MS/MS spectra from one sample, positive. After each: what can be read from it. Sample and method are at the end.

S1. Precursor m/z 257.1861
Mid-size peaks (5 to 20%):
221.1655 [C13H21N2O+ (2 H2O lost)],200.1649 [C11H22NO2+ (C2H3NO lost)],197.2017,192.1381 [C12H18NO+ (CH7NO2 lost)],151.0756,141.0909 [C8H13O2+],140.0706 [C7H10NO2+],123.0808 [C8H11O+],119.0859 [C9H11+],109.1016 [C8H13+],107.0859 [C8H11+],95.0860 [C7H11+],84.9602,81.0705 [C6H9+],57.0706 [C4H9+]
Big peaks (over 20%):
257.1868 [C13H25N2O3+ (precursor)],239.1760 [C13H23N2O2+ (H2O lost)],226.1438 [C12H20NO3+ (CH5N lost)],208.1334 [C12H18NO2+ (CH7NO lost)],124.0760 [C7H10NO+],85.0653 [C5H9O+],70.0659 [C4H8N+]
-> Best ion formula, uncertain: C13H25N2O3+. (p = 0.78). tR 3.1 min.

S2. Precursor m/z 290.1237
Small peaks (up to 5%):
290.1218 [C12H20NO7+ (precursor)],127.0392,109.0289,97.0289,96.0449 [C5H6NO+],81.0341,60.0452
Mid-size peaks (5 to 20%):
186.0763 [C8H12NO4+],168.0657 [C8H10NO3+],98.0605 [C5H8NO+],84.0450 [C4H6NO+]
Big peaks (over 20%):
144.0657 [C6H10NO3+],138.0551 [C7H8NO2+],126.0552 [C6H8NO2+]
-> Composition C12H20NO7+; not identified further. Class: Organooxygen compounds. (p = 1.00). tR 2.6 min.

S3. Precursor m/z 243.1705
Small peaks (up to 5%):
229.1438,225.1275,197.1312,193.1222,183.0655,165.0915 [C10H13O2+ (C2H10N2O lost)],151.0757 [C9H11O2+ (C3H12N2O lost)],133.1013 [C10H13+],123.0805 [C8H11O+],119.0858 [C9H11+],109.1018 [C8H13+],105.0704 [C8H9+]
Mid-size peaks (5 to 20%):
225.1603 [C12H21N2O2+ (H2O lost)],219.9841,197.1652 [C11H21N2O+ (CH2O2 lost)],195.1495 [C11H19N2O+ (CH4O2 lost)],147.1170 [C11H15+ (CH8N2O3 lost)],99.0923 [C5H11N2+],95.0860 [C7H11+],81.0705 [C6H9+]
Big peaks (over 20%):
243.1707 [C12H23N2O3+ (precursor)],207.1498 [C12H19N2O+ (2 H2O lost)]
-> Composition C12H23N2O3+; not identified further. (p = 0.98). tR 2.4 min.

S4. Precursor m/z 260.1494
Mid-size peaks (5 to 20%):
260.1466,242.1384 [C12H20NO4+ (H2O lost)],229.1630,225.1121 [C12H17O4+ (H2O + NH3 lost)],224.1288 [C12H18NO3+ (2 H2O lost)],214.0730,151.1119 [C10H15O+],146.0451 [C5H8NO4+],133.1014 [C10H13+],125.0964 [C8H13O+],107.0861 [C8H11+],100.0397 [C4H6NO2+],97.1016 [C7H13+],83.0861 [C6H11+],81.0704 [C6H9+],70.0293 [C3H4NO+]
Big peaks (over 20%):
214.1440 [C11H20NO3+ (CH2O2 lost)],196.1335 [C11H18NO2+ (CH2O2 + H2O lost)],189.1124 [C9H17O4+ (C3H5NO lost)],187.1332 [C10H19O3+ (C2H3NO2 lost)],123.1171 [C9H15+],74.0243 [C2H4NO2+]
-> C12H22NO5+; most likely C12H21NO5 as [M+H]+. No structure assigned. (p = 0.96). tR 3.5 min.

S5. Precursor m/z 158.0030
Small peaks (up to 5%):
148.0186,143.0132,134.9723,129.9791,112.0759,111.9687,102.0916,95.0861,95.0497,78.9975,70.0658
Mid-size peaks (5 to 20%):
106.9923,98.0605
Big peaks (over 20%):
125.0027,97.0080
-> Unknown. tR 2.7 min.

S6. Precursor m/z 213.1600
Small peaks (up to 5%):
195.0995,181.0849,177.0906,153.0911 [C9H13O2+ (C2H8N2 lost)],153.0551,135.0806,121.1012,107.0860,99.0809,93.0704,88.0763,84.9602,81.0704 [C6H9+],69.0706
Mid-size peaks (5 to 20%):
195.1496 [C11H19N2O+ (H2O lost)],165.1388 [C10H17N2+ (CH4O2 lost)],151.1230 [C9H15N2+ (C2H6O2 lost)],123.0807 [C8H11O+ (C3H10N2O lost)],95.0860 [C7H11+]
Big peaks (over 20%):
213.1599 [C11H21N2O2+ (precursor)],141.0911 [C8H13O2+ (C3H8N2 lost)],73.0767 [C3H9N2+]
-> Composition C11H21N2O2+; not identified further. (p = 0.99). tR 2.9 min.

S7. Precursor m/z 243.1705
Mid-size peaks (5 to 20%):
225.1604 [C12H21N2O2+ (H2O lost)],219.9851,212.1284 [C11H18NO3+ (CH5N lost)],152.1072 [C9H14NO+ (C3H9NO2 lost)],151.0752 [C9H11O2+ (C3H12N2O lost)],122.0604 [C7H8NO+],119.0856 [C9H11+],109.1014 [C8H13+],105.0702 [C8H9+],95.0859 [C7H11+],95.0497 [C6H7O+],81.0704 [C6H9+],72.0814 [C4H10N+],70.0658 [C4H8N+],69.0706 [C5H9+]
Big peaks (over 20%):
243.1711 [C12H23N2O3+ (precursor)],220.0564,172.1333 [C9H18NO2+ (C3H5NO lost)],126.1279 [C8H16N+],123.0806 [C8H11O+],114.0917 [C6H12NO+],86.0970 [C5H12N+]
-> Best ion formula, uncertain: C12H23N2O3+. Class: Carboxylic acids and derivatives. (p = 0.83). tR 3.5 min.

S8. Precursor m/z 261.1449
Small peaks (up to 5%):
255.9195,243.1372,243.1083,237.9086,214.9218,201.1277,201.0914,197.1295,187.1118,142.0499 [C6H8NO3+],86.0608 [C4H8NO+],84.9602,57.0707
Mid-size peaks (5 to 20%):
261.1458 [C11H21N2O5+ (precursor)],244.1180 [C11H18NO5+ (NH3 lost)],232.9327,198.1128 [C10H16NO3+ (CH5NO2 lost)],130.0501 [C5H8NO3+],72.0815
Big peaks (over 20%):
132.1022 [C6H14NO2+],86.0970 [C5H12N+],84.0450 [C4H6NO+]
-> [M+H]+ of gamma-Glutamylleucine (C11H20N2O5); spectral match. CC(C)CC(N=C(O)CCC(N)C(=O)O)C(=O)O Isomers are not excluded. Class: Organic acids and derivatives > Carboxylic acids and derivatives. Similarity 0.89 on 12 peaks. tR 2.9 min.

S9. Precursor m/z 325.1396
Small peaks (up to 5%):
248.0918 [C13H14NO4+ (C2H7NO2 lost)],234.1129,151.0757,102.0555,91.0547 [C7H7+]
Mid-size peaks (5 to 20%):
325.1378 [C15H21N2O6+ (precursor)],308.1128 [C15H18NO6+ (NH3 lost)],262.1075 [C14H16NO4+ (CH5NO2 lost)],202.0865 [C12H12NO2+],147.0442 [C9H7O2+],130.0501 [C5H8NO3+],119.0495 [C8H7O+]
Big peaks (over 20%):
196.0970 [C10H14NO3+],179.0704 [C10H11O3+],137.0598 [C8H9O2+],136.0759 [C8H10NO+],84.0450 [C4H6NO+]
-> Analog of Glutamyltyrosine (NC(CCC(=O)NC(Cc1ccc(O)cc1)C(=O)O)C(=O)O); mass difference +14.0157, +CH2. 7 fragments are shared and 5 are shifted. That gives C15H20N2O6 ([M+H]+). Suggests one more CH2 (methylated form or homolog). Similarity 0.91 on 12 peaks. tR 3.1 min.

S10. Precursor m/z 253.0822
Small peaks (up to 5%):
193.1229,193.0849,179.1070,175.0756,165.0900,147.1171,147.0804,137.0961,137.0598,133.1016,124.0398,123.0806,119.0858,109.1015,107.0858,95.0860,81.0706,69.0707,57.0707
Mid-size peaks (5 to 20%):
253.0816 [C11H13N2O5+ (precursor)]
Big peaks (over 20%):
165.0661 [C8H9N2O2+ (C3H4O3 lost)],123.0556 [C6H7N2O+]
-> Composition C11H13N2O5+; not identified further. (p = 0.94). tR 2.9 min.

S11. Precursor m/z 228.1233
Small peaks (up to 5%):
210.1130,196.0971 [C10H14NO3+ (CH4O lost)],170.1177,168.1021 [C9H14NO2+ (C2H4O2 lost)],155.1066,140.0706,112.0396,108.0812,93.0703,88.0398,81.0705
Mid-size peaks (5 to 20%):
154.0864 [C8H12NO2+ (C3H6O2 lost)],150.0914 [C9H12NO+ (C2H6O3 lost)],123.0807 [C8H11O+],95.0860 [C7H11+],80.0500 [C5H6N+],74.0243 [C2H4NO2+]
Big peaks (over 20%):
228.1231 [C11H18NO4+ (precursor)],182.1177 [C10H16NO2+ (CH2O2 lost)],122.0967 [C8H12N+]
-> C11H18NO4+; most likely C11H17NO4 as [M+H]+. No structure assigned. Class: Carboxylic acids and derivatives. (p = 0.91). tR 2.9 min.
Ranked candidates for C11H17NO4 [M+H]+: 0.15 C=C(C)C1CNC(C(=O)O)C1CC(=O)OC (in silico) | 0.85 something else

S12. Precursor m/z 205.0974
Small peaks (up to 5%):
205.0978 [C11H13N2O2+ (precursor)],187.0752,182.0775,177.0902,170.0602 [C11H8NO+ (H2O + NH3 lost)],159.1168,159.0803,145.1014,145.0652,132.0810 [C9H10N+ (C2H3NO2 lost)],131.0856,117.0701
Mid-size peaks (5 to 20%):
159.0919 [C10H11N2+ (CH2O2 lost)],144.0810 [C10H10N+ (CH3NO2 lost)],118.0654 [C8H8N+ (C3H5NO2 lost)]
Big peaks (over 20%):
188.0707 [C11H10NO2+ (NH3 lost)],146.0602 [C9H8NO+ (C2H5NO lost)]
-> Putatively Tryptophan (C11H12N2O2, [M+H]+): c1ccc2[nH]cc(CC(N)C(=O)O)c2c1 The spectrum does not separate it from O=C(O)CNCc1c[nH]c2ccccc12. Compound class: Organoheterocyclic compounds > Indoles and derivatives. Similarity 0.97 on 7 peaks. tR 2.6 min.

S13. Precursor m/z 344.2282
Small peaks (up to 5%):
283.1747,239.1490,221.1386,195.1227,87.0446
Mid-size peaks (5 to 20%):
177.1123 [C8H17O4+ from *CCOCCOCCOCCO],107.0707 [C4H11O3+ from *OCCOCCO]
Big peaks (over 20%):
327.2013 [C14H31O8+ (NH3 lost)],133.0861 [C6H13O3+ from *CCOCCOCCO],89.0602 [C4H9O2+ from *CCOCCO]
-> [M+NH4]+ of C14H30O8: heptaethylene glycol, OCCOCCOCCOCCOCCOCCOCCO. Class: Organooxygen compounds. (p = 0.96). tR 3.4 min.
Ranked candidates for C14H30O8 [M+NH4]+: 0.96 heptaethylene glycol, OCCOCCOCCOCCOCCOCCOCCO | 0.04 something else

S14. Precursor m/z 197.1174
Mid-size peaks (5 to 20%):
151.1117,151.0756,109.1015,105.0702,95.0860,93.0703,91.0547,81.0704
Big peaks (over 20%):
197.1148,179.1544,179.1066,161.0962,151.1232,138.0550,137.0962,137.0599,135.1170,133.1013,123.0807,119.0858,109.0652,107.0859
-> No annotation. tR 3.1 min.

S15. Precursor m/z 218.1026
Small peaks (up to 5%):
199.9971,160.0525,159.0653,158.1177,140.1073,95.0860,86.0604,83.0497,56.0502
Mid-size peaks (5 to 20%):
194.9452,186.0761 [C8H12NO4+ (CH4O lost)],183.1017,176.0920 [C7H14NO4+ (C2H2O lost)],172.1334,158.0813 [C7H12NO3+ (C2H4O2 lost)],126.0551 [C6H8NO2+ (C3H8O3 lost)],98.0605 [C5H8NO+]
Big peaks (over 20%):
212.9839,194.9729,144.0656 [C6H10NO3+ (C3H6O2 lost)],116.0709 [C5H10NO2+],84.0449 [C4H6NO+]
-> C9H16NO5+; most likely C9H15NO5 as [M+H]+. No structure assigned. Class: Carboxylic acids and derivatives. (p = 0.91). tR 3.1 min.
Ranked candidates for C9H15NO5 [M+H]+: 0.14 dimethyl (2S)-2-acetamidopentanedioate, COC(=O)CCC(NC(C)=O)C(=O)OC | 0.05 2-(propanoylamino)hexanedioic acid, CCC(=O)NC(CCCC(=O)O)C(=O)O (in silico) | 0.81 something else

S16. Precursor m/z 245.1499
Small peaks (up to 5%):
239.9429,227.1416,221.9305,203.1073,192.0094,185.1292,171.1162,157.1017,149.1330,144.1025,143.0858,130.0502,121.1016,102.0554,93.0705,84.0450,81.0704
Mid-size peaks (5 to 20%):
245.1512 [C11H21N2O4+ (precursor)],213.1239 [C10H17N2O3+ (CH4O lost)],203.1395 [C9H19N2O3+ (C2H2O lost)]
Big peaks (over 20%):
126.0916 [C7H12NO+],84.0814 [C5H10N+]
-> C11H21N2O4+; most likely C11H20N2O4 as [M+H]+. No structure assigned. Class: Carboxylic acids and derivatives. (p = 0.88). tR 2.9 min.
Ranked candidates for C11H20N2O4 [M+H]+: 0.15 methyl (2S)-2,6-diacetamidohexanoate, COC(=O)C(CCCCNC(C)=O)NC(C)=O (in silico) | 0.85 something else

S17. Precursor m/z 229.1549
Mid-size peaks (5 to 20%):
215.1274,211.1453 [C11H19N2O2+ (H2O lost)],169.0860 [C9H13O3+ (C2H8N2 lost)],151.1118 [C10H15O+ (CH6N2O2 lost)],151.0754 [C9H11O2+ (C2H10N2O lost)],147.1168,133.1016 [C10H13+ (CH8N2O3 lost)],123.0806 [C8H11O+],115.1233 [C6H15N2+],109.0651 [C7H9O+],105.0702 [C8H9+],100.1124 [C6H14N+],95.0862 [C7H11+],81.0704 [C6H9+],72.0814 [C4H10N+]
Big peaks (over 20%):
229.1568 [C11H21N2O3+ (precursor)],158.1177 [C8H16NO2+ (C3H5NO lost)],130.0865 [C6H12NO2+ (C5H9NO lost)],116.0710 [C5H10NO2+],112.1124 [C7H14N+],86.0971 [C5H12N+],70.0658 [C4H8N+]
-> C11H21N2O3+; most likely C11H20N2O3 as [M+H]+. No structure assigned. Class: Carboxylic acids and derivatives. (p = 0.82). tR 2.6 min.
Ranked candidates for C11H20N2O3 [M+H]+: 0.14 Leucylproline, CC(C)CC(N)C(=O)N1CCCC1C(=O)O | 0.86 something else

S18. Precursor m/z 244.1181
Small peaks (up to 5%):
216.1227,156.0654,141.0912,115.0759,97.0652,87.1002,85.0289 [C4H5O2+],73.0655 [C4H9O+],73.0290
Mid-size peaks (5 to 20%):
130.0501 [C5H8NO3+],86.0970 [C5H12N+],69.0706 [C5H9+]
Big peaks (over 20%):
244.1180 [C11H18NO5+ (precursor)],198.1127 [C10H16NO3+ (CH2O2 lost)],169.0860 [C9H13O3+ (C2H5NO2 lost)],142.0501 [C6H8NO3+]
-> Composition C11H18NO5+; not identified further. Class: Carboxylic acids and derivatives. (p = 1.00). tR 2.7 min.

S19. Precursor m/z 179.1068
Mid-size peaks (5 to 20%):
123.0808 [C8H11O+ (C3H4O lost)],109.1014 [C8H13+ (C3H2O2 lost)],93.0704 [C7H9+ (C4H6O2 lost)],67.0549 [C5H7+]
Big peaks (over 20%):
179.1058 [C11H15O2+ (precursor)],161.0963 [C11H13O+ (H2O lost)],161.0595,155.9748,151.1120 [C10H15O+ (CO lost)],151.0754 [C9H11O2+ (C2H4 lost)],137.0962 [C9H13O+ (C2H2O lost)],137.0596 [C8H9O2+ (C3H6 lost)],133.1013 [C10H13+ (CH2O2 lost)],133.0651 [C9H9O+ (C2H6O lost)],119.0858 [C9H11+ (C2H4O2 lost)],109.0652 [C7H9O+ (C4H6O lost)],107.0859 [C8H11+ (C3H4O2 lost)],105.0702 [C8H9+ (C3H6O2 lost)],95.0859 [C7H11+ (C4H4O2 lost)],95.0495 [C6H7O+ (C5H8O lost)],91.0548 [C7H7+ (C4H8O2 lost)],81.0705 [C6H9+ (C5H6O2 lost)]
-> Composition C11H15O2+; not identified further. (p = 1.00). tR 3.3 min.

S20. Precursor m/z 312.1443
Mid-size peaks (5 to 20%):
294.1338 [C15H20NO5+ (H2O lost)],288.9280,230.1179 [C14H16NO2+ (CH6O4 lost)],203.1067 [C13H15O2+],202.1228 [C13H16NO+],198.0761 [C9H12NO4+],191.1069 [C12H15O2+],175.1119 [C12H15O+],152.0707 [C8H10NO2+],133.1013 [C10H13+],126.0552 [C6H8NO2+],119.0858 [C9H11+],95.0860 [C7H11+],88.0398 [C3H6NO2+],80.0501 [C5H6N+]
Big peaks (over 20%):
312.1441 [C15H22NO6+ (precursor)],266.1387 [C14H20NO4+ (CH2O2 lost)],248.1282 [C14H18NO3+ (CH2O2 + H2O lost)],220.1332 [C13H18NO2+ (C2H4O4 lost)],193.1225 [C12H17O2+],161.0962 [C11H13O+],74.0243 [C2H4NO2+]
-> Neutral formula C15H21NO6 ([M+H]+); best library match 3-Pyrrolidineacetic acid, 2-carboxy-4-[(1Z,3E,5R)-5-carboxy-1-methyl-1,3-hexadien-1-yl]-, (2S,3S,4S)-, SMILES CC(=CC=CC(C)C(=O)O)C1CNC(C(=O)O)C1CC(=O)O. (Carboxylic acids and derivatives). tR 3.4 min.

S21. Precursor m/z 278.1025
Small peaks (up to 5%):
272.9211,260.2020,260.1649,260.1291,233.1640,204.1026,148.1117,130.0500,121.0845,121.0651,117.0700,91.0547,86.0969,85.0289
Mid-size peaks (5 to 20%):
186.0913 [C12H12NO+ (C2H4O4 lost)],149.0600 [C9H9O2+],120.0810 [C8H10N+],107.0495 [C7H7O+],103.0546 [C8H7+]
Big peaks (over 20%):
278.1024 [C14H16NO5+ (precursor)],232.0969 [C13H14NO3+ (CH2O2 lost)],131.0493 [C9H7O+]
-> C14H16NO5+; most likely C14H15NO5 as [M+H]+. No structure assigned. Class: Carboxylic acids and derivatives. (p = 0.86). tR 3.1 min.
Ranked candidates: 0.17 O=C(O)C1CCC(=O)N1C(Cc1ccccc1)C(=O)O as [M+H]+ (in silico) | 0.07 2-[[(1R)-1-carboxy-2-phenylethyl]amino]pentanedioic acid, O=C(O)CCC(NC(Cc1ccccc1)C(=O)O)C(=O)O as [M+H-H2O]+ | 0.05 O=C(O)C1CC(=O)N(C(Cc2ccccc2)C(=O)O)C1 as [M+H]+ | 0.04 CC(=CC(=O)O)C(=O)NC(Cc1ccccc1)C(=O)O as [M+H]+ | 0.67 something else

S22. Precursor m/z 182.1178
Small peaks (up to 5%):
165.0913 [C10H13O2+ (NH3 lost)],164.0695,154.0858 [C8H12NO2+ (C2H4 lost)],136.1120 [C9H14N+ (CH2O2 lost)],136.0010,122.0606,119.0859 [C9H11+ (CH5NO2 lost)],112.0760 [C6H10NO+ (C4H6O lost)],93.0704 [C7H9+ (C3H7NO2 lost)],81.0705 [C6H9+],67.0549 [C5H7+]
Mid-size peaks (5 to 20%):
176.9808,154.1226 [C9H16NO+ (CO lost)],139.1119 [C9H15O+ (HNCO lost)],135.0806 [C9H11O+ (CH5NO lost)],121.1015 [C9H13+ (CH3NO2 lost)],109.1016 [C8H13+ (C2H3NO2 lost)],108.0447 [C6H6NO+ (C4H10O lost)],95.0860 [C7H11+ (C3H5NO2 lost)]
Big peaks (over 20%):
182.1176 [C10H16NO2+ (precursor)],164.1071 [C10H14NO+ (H2O lost)],137.0963 [C9H13O+ (CH3NO lost)]
-> Composition C10H16NO2+; not identified further. (p = 1.00). tR 3.3 min.

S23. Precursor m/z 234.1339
Small peaks (up to 5%):
198.1129,142.0865,124.0758 [C7H10NO+],120.9813,116.0345 [C4H6NO3+],103.0758 [C5H11O2+],95.0495,90.0554,87.0447
Mid-size peaks (5 to 20%):
234.1328 [C10H20NO5+ (precursor)],216.1230 [C10H18NO4+ (H2O lost)],202.1076 [C9H16NO4+ (CH4O lost)],184.0970 [C9H14NO3+ (CH6O2 lost)],130.0501 [C5H8NO3+],102.9708,88.0398 [C3H6NO2+],85.0653 [C5H9O+],72.0450 [C3H6NO+]
Big peaks (over 20%):
228.9613,210.9508,104.0710 [C4H10NO2+],84.9602
-> C10H20NO5+; most likely C10H19NO5 as [M+H]+. No structure assigned. Class: Carboxylic acids and derivatives. (p = 0.95). tR 3.2 min.
Ranked candidates for C10H19NO5 [M+H]+: 0.62 Methyl pantothenate, COC(=O)CCNC(=O)C(O)C(C)(C)CO | 0.38 something else

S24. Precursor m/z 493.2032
Small peaks (up to 5%):
290.1238,127.0393,109.0287,98.0603 [C5H8NO+],96.0449,84.0450 [C4H6NO+],70.0273
Big peaks (over 20%):
204.0869 [C8H14NO5+],186.0763 [C8H12NO4+],168.0657 [C8H10NO3+],144.0657 [C6H10NO3+],138.0551 [C7H8NO2+],126.0552 [C6H8NO2+]
-> Composition C20H33N2O12+; not identified further. Class: Organooxygen compounds. (p = 1.00). tR 2.6 min.

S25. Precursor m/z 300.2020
Small peaks (up to 5%):
282.1698,256.2383,256.1842,253.8808,239.1489,234.9605,197.1112,195.1228,185.1652,165.0909,151.0966,115.0762,95.0862,86.0605,72.0813
Mid-size peaks (5 to 20%):
276.9047,183.1014 [C10H15O3+],177.1123,107.0707 [C4H11O3+ from *OCCOCCO]
Big peaks (over 20%):
283.1750 [C12H27O7+ (NH3 lost)],133.0861 [C6H13O3+ from *CCOCCOCCO],89.0602 [C4H9O2+ from *CCOCCO]
-> [M+NH4]+ of C12H26O7: Hexaethylene glycol, OCCOCCOCCOCCOCCOCCO. Class: Organooxygen compounds. (p = 0.92). tR 3.0 min.
Ranked candidates for C12H26O7 [M+NH4]+: 0.92 Hexaethylene glycol, OCCOCCOCCOCCOCCOCCO | 0.08 something else

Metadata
Source given for the study: environmental samples
Study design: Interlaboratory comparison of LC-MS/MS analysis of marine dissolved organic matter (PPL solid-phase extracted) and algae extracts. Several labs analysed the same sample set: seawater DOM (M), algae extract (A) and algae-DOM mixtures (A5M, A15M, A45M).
Method: laboratory 7
Extract: PPL solid-phase extraction
Material: algae extract
Data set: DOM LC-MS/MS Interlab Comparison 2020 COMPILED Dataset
